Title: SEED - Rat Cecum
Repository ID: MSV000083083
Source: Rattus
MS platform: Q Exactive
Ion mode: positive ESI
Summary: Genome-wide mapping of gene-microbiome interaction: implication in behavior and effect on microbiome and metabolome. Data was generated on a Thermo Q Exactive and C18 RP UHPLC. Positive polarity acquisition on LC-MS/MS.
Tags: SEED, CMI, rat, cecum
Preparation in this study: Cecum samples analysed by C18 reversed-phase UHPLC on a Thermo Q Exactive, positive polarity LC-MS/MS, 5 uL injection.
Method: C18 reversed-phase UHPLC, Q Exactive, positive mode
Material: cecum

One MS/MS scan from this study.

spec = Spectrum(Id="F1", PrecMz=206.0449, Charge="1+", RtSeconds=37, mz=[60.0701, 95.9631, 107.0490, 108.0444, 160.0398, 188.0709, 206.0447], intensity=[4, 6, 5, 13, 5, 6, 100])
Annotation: C10H8NO4+; most likely C10H7NO4 as [M+H]+. No structure assigned. (p = 0.93).
Peak formulas, by exact mass: 107.0490 C7H7O+; 108.0444 C6H6NO+; 160.0398 C9H6NO2+; 206.0447 precursor
Possible structures for C10H7NO4 [M+H]+ (probability): xanthurenic acid, O=C(O)c1cc(O)c2cccc(O)c2n1 0.08; O=C(O)c1cc(=O)[nH]c2c(O)cccc12 0.04; 6-hydroxykynurenic acid, O=C(O)c1cc(=O)c2cc(O)ccc2[nH]1 0.03; none of these 0.85
